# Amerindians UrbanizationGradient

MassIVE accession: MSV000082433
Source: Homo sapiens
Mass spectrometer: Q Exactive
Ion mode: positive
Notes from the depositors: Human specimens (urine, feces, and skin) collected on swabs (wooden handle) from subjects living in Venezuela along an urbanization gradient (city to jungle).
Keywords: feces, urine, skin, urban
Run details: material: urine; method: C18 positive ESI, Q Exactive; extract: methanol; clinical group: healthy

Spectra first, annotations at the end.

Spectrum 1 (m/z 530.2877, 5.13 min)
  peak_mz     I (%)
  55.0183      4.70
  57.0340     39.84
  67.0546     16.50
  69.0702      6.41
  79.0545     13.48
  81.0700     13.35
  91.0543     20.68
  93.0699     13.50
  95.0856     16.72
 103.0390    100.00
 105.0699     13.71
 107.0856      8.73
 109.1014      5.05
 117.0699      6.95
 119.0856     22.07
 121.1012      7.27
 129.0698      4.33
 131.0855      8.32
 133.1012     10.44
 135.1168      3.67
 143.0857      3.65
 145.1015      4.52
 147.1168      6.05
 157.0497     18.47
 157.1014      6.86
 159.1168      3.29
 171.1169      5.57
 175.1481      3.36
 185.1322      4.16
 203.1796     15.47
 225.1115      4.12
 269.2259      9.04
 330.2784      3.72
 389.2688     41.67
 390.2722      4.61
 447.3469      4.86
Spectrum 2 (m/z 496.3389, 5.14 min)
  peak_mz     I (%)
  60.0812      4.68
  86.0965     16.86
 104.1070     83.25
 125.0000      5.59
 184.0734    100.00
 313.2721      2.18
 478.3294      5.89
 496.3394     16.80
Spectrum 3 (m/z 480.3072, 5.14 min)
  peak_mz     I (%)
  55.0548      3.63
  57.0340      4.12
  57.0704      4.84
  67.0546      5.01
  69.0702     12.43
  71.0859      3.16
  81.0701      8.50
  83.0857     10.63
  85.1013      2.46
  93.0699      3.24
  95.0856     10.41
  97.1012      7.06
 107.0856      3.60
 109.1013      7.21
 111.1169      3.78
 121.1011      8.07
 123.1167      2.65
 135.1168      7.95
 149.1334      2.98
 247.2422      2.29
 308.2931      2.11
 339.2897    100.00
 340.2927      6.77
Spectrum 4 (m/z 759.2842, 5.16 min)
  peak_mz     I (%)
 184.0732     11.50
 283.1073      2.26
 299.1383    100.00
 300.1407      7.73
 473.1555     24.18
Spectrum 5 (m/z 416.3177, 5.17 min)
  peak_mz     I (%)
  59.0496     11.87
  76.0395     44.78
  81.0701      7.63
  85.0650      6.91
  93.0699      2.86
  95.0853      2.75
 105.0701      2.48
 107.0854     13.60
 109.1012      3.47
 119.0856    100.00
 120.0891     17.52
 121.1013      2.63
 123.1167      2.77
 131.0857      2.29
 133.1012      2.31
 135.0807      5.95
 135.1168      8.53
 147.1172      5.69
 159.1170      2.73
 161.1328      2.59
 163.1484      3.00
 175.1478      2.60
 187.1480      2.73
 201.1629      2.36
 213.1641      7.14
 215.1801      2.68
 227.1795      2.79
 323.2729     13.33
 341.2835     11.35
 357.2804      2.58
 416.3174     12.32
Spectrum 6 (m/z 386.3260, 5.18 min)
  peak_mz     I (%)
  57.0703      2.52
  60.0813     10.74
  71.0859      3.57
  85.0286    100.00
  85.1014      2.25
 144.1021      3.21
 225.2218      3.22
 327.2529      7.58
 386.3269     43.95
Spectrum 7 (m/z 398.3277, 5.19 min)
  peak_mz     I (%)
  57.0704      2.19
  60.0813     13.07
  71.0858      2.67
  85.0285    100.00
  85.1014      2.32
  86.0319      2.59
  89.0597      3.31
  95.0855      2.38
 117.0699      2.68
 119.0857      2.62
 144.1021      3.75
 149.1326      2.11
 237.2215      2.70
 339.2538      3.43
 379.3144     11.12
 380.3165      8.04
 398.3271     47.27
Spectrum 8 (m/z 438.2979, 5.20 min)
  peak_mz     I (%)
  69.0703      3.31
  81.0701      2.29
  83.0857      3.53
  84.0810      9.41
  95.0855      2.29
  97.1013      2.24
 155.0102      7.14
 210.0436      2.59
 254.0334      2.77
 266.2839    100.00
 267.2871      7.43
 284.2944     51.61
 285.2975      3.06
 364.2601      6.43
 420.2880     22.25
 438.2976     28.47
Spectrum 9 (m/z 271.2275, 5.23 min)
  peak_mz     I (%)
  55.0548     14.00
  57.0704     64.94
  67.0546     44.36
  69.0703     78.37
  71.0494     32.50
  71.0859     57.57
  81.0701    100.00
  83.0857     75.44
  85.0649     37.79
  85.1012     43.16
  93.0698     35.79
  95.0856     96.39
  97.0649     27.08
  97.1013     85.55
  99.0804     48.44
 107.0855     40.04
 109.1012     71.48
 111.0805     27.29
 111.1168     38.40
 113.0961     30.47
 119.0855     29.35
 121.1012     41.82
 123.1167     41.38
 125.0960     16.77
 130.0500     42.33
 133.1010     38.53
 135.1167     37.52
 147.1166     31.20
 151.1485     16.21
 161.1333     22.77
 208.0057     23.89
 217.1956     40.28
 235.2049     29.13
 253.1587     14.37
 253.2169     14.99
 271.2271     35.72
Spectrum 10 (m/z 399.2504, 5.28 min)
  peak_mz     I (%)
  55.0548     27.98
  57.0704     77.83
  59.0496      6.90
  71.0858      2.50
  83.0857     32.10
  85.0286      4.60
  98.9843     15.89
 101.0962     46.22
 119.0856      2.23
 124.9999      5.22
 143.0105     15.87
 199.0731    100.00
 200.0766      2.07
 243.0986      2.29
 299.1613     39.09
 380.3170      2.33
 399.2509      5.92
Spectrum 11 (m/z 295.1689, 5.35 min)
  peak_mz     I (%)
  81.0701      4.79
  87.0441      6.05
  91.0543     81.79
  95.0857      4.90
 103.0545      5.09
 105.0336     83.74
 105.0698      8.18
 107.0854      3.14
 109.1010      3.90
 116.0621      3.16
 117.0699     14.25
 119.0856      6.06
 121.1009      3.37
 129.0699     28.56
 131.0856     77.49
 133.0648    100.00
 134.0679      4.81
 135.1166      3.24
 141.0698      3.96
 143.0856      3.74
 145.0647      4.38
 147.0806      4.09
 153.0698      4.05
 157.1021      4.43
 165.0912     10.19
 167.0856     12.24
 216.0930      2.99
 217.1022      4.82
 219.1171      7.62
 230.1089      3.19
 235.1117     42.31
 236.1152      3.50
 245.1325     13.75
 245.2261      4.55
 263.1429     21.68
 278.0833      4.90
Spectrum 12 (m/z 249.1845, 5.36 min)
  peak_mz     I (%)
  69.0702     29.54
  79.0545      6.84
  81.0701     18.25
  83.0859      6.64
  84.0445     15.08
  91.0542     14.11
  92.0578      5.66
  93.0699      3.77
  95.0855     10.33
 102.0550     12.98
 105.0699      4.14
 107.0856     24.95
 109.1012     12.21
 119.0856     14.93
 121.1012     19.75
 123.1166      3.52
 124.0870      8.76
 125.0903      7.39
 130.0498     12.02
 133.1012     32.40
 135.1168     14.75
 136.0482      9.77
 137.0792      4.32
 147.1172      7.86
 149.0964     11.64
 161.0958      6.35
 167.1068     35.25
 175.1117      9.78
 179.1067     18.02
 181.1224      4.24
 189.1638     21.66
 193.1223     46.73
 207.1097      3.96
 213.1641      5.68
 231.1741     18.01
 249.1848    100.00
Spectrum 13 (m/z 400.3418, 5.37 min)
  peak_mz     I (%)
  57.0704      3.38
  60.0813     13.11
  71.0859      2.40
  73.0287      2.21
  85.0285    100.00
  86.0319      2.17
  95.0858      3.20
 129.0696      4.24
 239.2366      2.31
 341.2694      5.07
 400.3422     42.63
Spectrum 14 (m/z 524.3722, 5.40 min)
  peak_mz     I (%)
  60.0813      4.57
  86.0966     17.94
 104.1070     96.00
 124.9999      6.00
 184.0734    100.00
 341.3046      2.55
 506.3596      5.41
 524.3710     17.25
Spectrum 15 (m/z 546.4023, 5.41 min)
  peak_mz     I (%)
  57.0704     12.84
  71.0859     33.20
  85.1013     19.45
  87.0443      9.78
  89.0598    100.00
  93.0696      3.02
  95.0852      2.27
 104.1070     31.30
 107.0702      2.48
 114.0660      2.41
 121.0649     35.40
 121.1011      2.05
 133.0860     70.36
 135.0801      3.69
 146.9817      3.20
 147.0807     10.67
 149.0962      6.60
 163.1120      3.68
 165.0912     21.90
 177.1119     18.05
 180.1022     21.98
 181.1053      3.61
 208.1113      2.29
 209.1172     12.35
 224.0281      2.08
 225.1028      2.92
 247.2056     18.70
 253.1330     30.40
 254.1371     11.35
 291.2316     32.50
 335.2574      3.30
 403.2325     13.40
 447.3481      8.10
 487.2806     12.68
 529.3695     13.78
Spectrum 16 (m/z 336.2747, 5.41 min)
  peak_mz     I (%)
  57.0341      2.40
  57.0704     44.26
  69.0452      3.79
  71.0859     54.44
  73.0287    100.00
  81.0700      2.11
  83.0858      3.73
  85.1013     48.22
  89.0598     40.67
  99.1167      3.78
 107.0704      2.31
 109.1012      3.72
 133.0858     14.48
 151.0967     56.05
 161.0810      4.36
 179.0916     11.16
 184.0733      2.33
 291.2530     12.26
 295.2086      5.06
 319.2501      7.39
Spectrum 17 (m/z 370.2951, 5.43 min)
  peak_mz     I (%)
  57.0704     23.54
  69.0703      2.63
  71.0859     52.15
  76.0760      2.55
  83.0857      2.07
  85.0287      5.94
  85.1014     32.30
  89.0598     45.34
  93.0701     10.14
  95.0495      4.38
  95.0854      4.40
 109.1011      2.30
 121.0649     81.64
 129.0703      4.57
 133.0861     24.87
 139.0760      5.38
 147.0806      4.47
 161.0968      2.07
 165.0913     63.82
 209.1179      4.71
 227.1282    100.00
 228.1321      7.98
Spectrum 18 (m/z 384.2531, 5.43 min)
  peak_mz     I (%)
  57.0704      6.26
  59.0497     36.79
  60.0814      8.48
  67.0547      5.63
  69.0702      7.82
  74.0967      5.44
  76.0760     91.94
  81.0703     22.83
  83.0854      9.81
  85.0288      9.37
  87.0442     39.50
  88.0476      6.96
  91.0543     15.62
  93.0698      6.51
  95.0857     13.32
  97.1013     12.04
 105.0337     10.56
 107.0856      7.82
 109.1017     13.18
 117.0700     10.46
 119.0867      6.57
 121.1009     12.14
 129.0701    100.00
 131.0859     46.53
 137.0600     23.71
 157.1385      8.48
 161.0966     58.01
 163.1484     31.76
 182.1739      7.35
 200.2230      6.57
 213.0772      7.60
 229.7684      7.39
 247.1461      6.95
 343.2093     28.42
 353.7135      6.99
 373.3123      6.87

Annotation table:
1 (530.2877): The ion is C26H45NO8P+. Class: Glycerophospholipids.
Peaks:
389.2688: C24H37O4+ (C2H8NO4P lost)
269.2259: C20H29+
225.1115: C12H17O4+
203.1796: C15H23+
185.1322: C14H17+
171.1169: C13H15+
157.1014: C12H13+
157.0497: C7H9O4+
147.1168: C11H15+
145.1015: C11H13+
133.1012: C10H13+
131.0855: C10H11+
129.0698: C10H9+
121.1012: C9H13+
119.0856: C9H11+
117.0699: C9H9+
109.1014: C8H13+
107.0856: C8H11+
105.0699: C8H9+
103.0390: C4H7O3+
95.0856: C7H11+
93.0699: C7H9+
91.0543: C7H7+
81.0700: C6H9+
79.0545: C6H7+
69.0702: C5H9+
67.0546: C5H7+
57.0340: C3H5O+
55.0183: C3H3O+
2 (496.3389): LPC 16:0, C24H50NO7P, [M+H]+; lysophosphatidylcholine by its class-specific fragments.
Peaks:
496.3394: C24H51NO7P+ precursor
478.3294: C24H49NO6P+ (H2O lost)
184.0734: C5H15NO4P+
125.0000: C2H6O4P+
104.1070: C5H14NO+
86.0965: C5H12N+
60.0812: C3H10N+
3 (480.3072): Fragments are those of a lysophosphatidylethanolamine. Mass fits LPE 18:1, C23H46NO7P, as [M+H]+. Double-bond position and branching are not determined.
Peaks:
339.2897: C21H39O3+ (C2H8NO4P lost)
135.1168: C10H15+
121.1011: C9H13+
109.1013: C8H13+
97.1012: C7H13+
95.0856: C7H11+
83.0857: C6H11+
81.0701: C6H9+
69.0702: C5H9+
67.0546: C5H7+
57.0704: C4H9+
57.0340: C3H5O+
4 (759.2842): Unassigned.
5 (416.3177): The ion is C26H42NO3+. Class: Steroids and steroid derivatives.
Peaks:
416.3174: C26H42NO3+ precursor
341.2835: C24H37O+ (C2H5NO2 lost)
323.2729: C24H35+ (C2H7NO3 lost)
213.1641: C16H21+
147.1172: C11H15+
135.1168: C10H15+
135.0807: C9H11O+
119.0856: C9H11+
107.0854: C8H11+
85.0650: C5H9O+
81.0701: C6H9+
76.0395: C2H6NO2+
59.0496: C3H7O+
6 (386.3260): acylcarnitine; CAR 15:0; C22H43NO4; [M+H]+.
Peaks:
386.3269: C22H44NO4+ precursor
327.2529: C19H35O4+ (C3H9N lost)
85.0286: C4H5O2+
60.0813: C3H10N+
7 (398.3277): Level 3: CAR 16:1 | C23H43NO4 | [M+H]+.
Peaks:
398.3271: C23H44NO4+ precursor
380.3165: C23H42NO3+ (H2O lost)
85.0285: C4H5O2+
60.0813: C3H10N+
8 (438.2979): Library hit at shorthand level: LPE O-16:1 | C21H44NO6P | [M+H]+.
Peaks:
438.2976: C21H45NO6P+ precursor
420.2880: C21H43NO5P+ (H2O lost)
364.2601: C18H39NO4P+ (C3H6O2 lost)
284.2944: C18H38NO+ (C3H7O5P lost)
266.2839: C18H36N+ (C3H9O6P lost)
155.0102: C3H8O5P+
97.1013: C7H13+
95.0855: C7H11+
84.0810: C5H10N+
83.0857: C6H11+
81.0701: C6H9+
9 (271.2275): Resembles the [M+H-H2O]+ spectrum of 8-hydroxy-8-(3-octyloxiran-2-yl)octanoic acid (CCCCCCCCC1OC1C(O)CCCCCCC(=O)O, m/z 297.2424); the precursor differs by -C2H2. 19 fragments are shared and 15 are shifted. That gives C16H31O3+. The scaffold is a hypothesis.
Peaks:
271.2271: C16H31O3+ precursor
253.2169: C16H29O2+ (H2O lost)
235.2049: C16H27O+ (2 H2O lost)
217.1956: C16H25+ (3 H2O lost)
151.1485: C11H19+ (C5H12O3 lost)
147.1166: C11H15+ (C5H16O3 lost)
135.1167: C10H15+ (C6H16O3 lost)
133.1010: C10H13+ (C6H18O3 lost)
125.0960: C8H13O+ (C8H18O2 lost)
123.1167: C9H15+ (C7H16O3 lost)
121.1012: C9H13+ (C7H18O3 lost)
119.0855: C9H11+ (C7H20O3 lost)
111.1168: C8H15+ (C8H16O3 lost)
111.0805: C7H11O+ (C9H20O2 lost)
109.1012: C8H13+ (C8H18O3 lost)
107.0855: C8H11+ (C8H20O3 lost)
99.0804: C6H11O+ (C10H20O2 lost)
97.1013: C7H13+ (C9H18O3 lost)
97.0649: C6H9O+ (C10H22O2 lost)
95.0856: C7H11+ (C9H20O3 lost)
93.0698: C7H9+ (C9H22O3 lost)
85.1012: C6H13+ (C10H18O3 lost)
85.0649: C5H9O+ (C11H22O2 lost)
83.0857: C6H11+ (C10H20O3 lost)
81.0701: C6H9+ (C10H22O3 lost)
71.0859: C5H11+
71.0494: C4H7O+
69.0703: C5H9+
67.0546: C5H7+
57.0704: C4H9+
55.0548: C4H7+
10 (399.2504): C18H39O7P, seen as [M+H]+; assigned to Tri(butoxyethyl)phosphate, CCCCOCCOP(=O)(OCCOCCCC)OCCOCCCC. Class: Organic phosphoric acids and derivatives.
Candidates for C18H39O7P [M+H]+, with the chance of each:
Tri(butoxyethyl)phosphate, CCCCOCCOP(=O)(OCCOCCCC)OCCOCCCC, p=97%
other, p=3%
Peaks:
399.2509: C18H40O7P+ precursor
299.1613: C12H28O6P+ (piece *OP(=O)(OCCOCCCC)OCCOCCCC)
199.0731: C6H16O5P+
143.0105: C2H8O5P+
124.9999: C2H6O4P+
101.0962: C6H13O+ (piece *CCOCCCC)
98.9843: H4O4P+
85.0286: C4H5O2+
83.0857: C6H11+
59.0496: C3H7O+
57.0704: C4H9+ (piece *CCCC)
55.0548: C4H7+
11 (295.1689): C20H23O2+; most likely C20H22O2 as [M+H]+. No structure assigned.
Peaks:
263.1429: C19H19O+ (CH4O lost)
245.1325: C19H17+ (CH6O2 lost)
235.1117: C17H15O+ (C3H8O lost)
219.1171: C17H15+ (C3H8O2 lost)
217.1022: C17H13+ (C3H10O2 lost)
167.0856: C13H11+ (C7H12O2 lost)
165.0912: C10H13O2+ (C10H10 lost)
157.1021: C12H13+ (C8H10O2 lost)
153.0698: C12H9+ (C8H14O2 lost)
147.0806: C10H11O+ (C10H12O lost)
145.0647: C10H9O+ (C10H14O lost)
133.0648: C9H9O+ (C11H14O lost)
131.0856: C10H11+ (C10H12O2 lost)
129.0699: C10H9+ (C10H14O2 lost)
119.0856: C9H11+ (C11H12O2 lost)
117.0699: C9H9+ (C11H14O2 lost)
105.0698: C8H9+ (C12H14O2 lost)
105.0336: C7H5O+ (C13H18O lost)
103.0545: C8H7+ (C12H16O2 lost)
95.0857: C7H11+
91.0543: C7H7+
87.0441: C4H7O2+
81.0701: C6H9+
12 (249.1845): The ion is C16H25O2+.
Peaks:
249.1848: C16H25O2+ precursor
231.1741: C16H23O+ (H2O lost)
213.1641: C16H21+ (2 H2O lost)
193.1223: C12H17O2+ (C4H8 lost)
189.1638: C14H21+ (C2H4O2 lost)
181.1224: C11H17O2+ (C5H8 lost)
179.1067: C11H15O2+ (C5H10 lost)
175.1117: C12H15O+ (C4H10O lost)
167.1068: C10H15O2+ (C6H10 lost)
161.0958: C11H13O+ (C5H12O lost)
149.0964: C10H13O+ (C6H12O lost)
147.1172: C11H15+ (C5H10O2 lost)
135.1168: C10H15+ (C6H10O2 lost)
133.1012: C10H13+ (C6H12O2 lost)
123.1166: C9H15+ (C7H10O2 lost)
121.1012: C9H13+ (C7H12O2 lost)
119.0856: C9H11+ (C7H14O2 lost)
109.1012: C8H13+ (C8H12O2 lost)
107.0856: C8H11+ (C8H14O2 lost)
105.0699: C8H9+ (C8H16O2 lost)
95.0855: C7H11+ (C9H14O2 lost)
93.0699: C7H9+ (C9H16O2 lost)
91.0542: C7H7+ (C9H18O2 lost)
83.0859: C6H11+ (C10H14O2 lost)
81.0701: C6H9+ (C10H16O2 lost)
79.0545: C6H7+ (C10H18O2 lost)
69.0702: C5H9+ (C11H16O2 lost)
13 (400.3418): The ion is C23H46NO4+.
Peaks:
400.3422: C23H46NO4+ precursor
341.2694: C20H37O4+ (C3H9N lost)
129.0696: C10H9+
85.0285: C4H5O2+
60.0813: C3H10N+
14 (524.3722): [M+H]+ of LPC 18:0, C26H54NO7P (rule-based lipid annotation). The spectrum gives chain length, not branching or attachment site.
Peaks:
524.3710: C26H55NO7P+ precursor
506.3596: C26H53NO6P+ (H2O lost)
184.0734: C5H15NO4P+
124.9999: C2H6O4P+
104.1070: C5H14NO+
86.0966: C5H12N+
60.0813: C3H10N+
15 (546.4023): The ion is C29H56NO8+. Class: Phenol ethers.
Peaks:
447.3481: C28H47O4+ (CH9NO4 lost)
403.2325: C20H35O8+ (C9H21N lost)
291.2316: C19H31O2+
247.2056: C17H27O+
209.1172: C12H17O3+
180.1022: C10H14NO2+
165.0912: C10H13O2+
149.0962: C10H13O+
147.0807: C10H11O+
121.0649: C8H9O+
87.0443: C4H7O2+
85.1013: C6H13+
71.0859: C5H11+
57.0704: C4H9+
16 (336.2747): C17H38NO5+; most likely C17H34O5 as [M+NH4]+. No structure assigned.
Candidates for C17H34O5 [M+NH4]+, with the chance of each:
CCCCCCCCCCOCCOCCOCCOC=O (in silico), p=19%
other, p=81%
Peaks:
291.2530: C16H35O4+ (CH3NO lost)
179.0916: C7H15O5+ (C10H23N lost)
161.0810: C7H13O4+ (C10H25NO lost)
151.0967: C6H15O4+ (C11H23NO lost)
85.1013: C6H13+
73.0287: C3H5O2+
71.0859: C5H11+
57.0704: C4H9+
17 (370.2951): C21H40NO4+; most likely C21H36O4 as [M+NH4]+. No structure assigned.
Candidates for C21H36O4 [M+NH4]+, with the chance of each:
CCCCCCC(C)(C)c1ccc(OCCOCCOCCO)cc1, p=30%
other, p=70%
Peaks:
227.1282: C12H19O4+ (C9H21N lost)
165.0913: C10H13O2+
147.0806: C10H11O+
139.0760: C8H11O2+
129.0703: C10H9+
121.0649: C8H9O+
95.0854: C7H11+
95.0495: C6H7O+
93.0701: C7H9+
85.1014: C6H13+
85.0287: C4H5O2+
71.0859: C5H11+
57.0704: C4H9+
18 (384.2531): The ion is C24H34NO3+.
Peaks:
163.1484: C12H19+
161.0966: C11H13O+
137.0600: C8H9O2+
131.0859: C10H11+
129.0701: C10H9+
121.1009: C9H13+
117.0700: C9H9+
109.1017: C8H13+
107.0856: C8H11+
105.0337: C7H5O+
97.1013: C7H13+
95.0857: C7H11+
93.0698: C7H9+
91.0543: C7H7+
87.0442: C4H7O2+
85.0288: C4H5O2+
83.0854: C6H11+
81.0703: C6H9+
69.0702: C5H9+
67.0547: C5H7+
59.0497: C3H7O+
57.0704: C4H9+
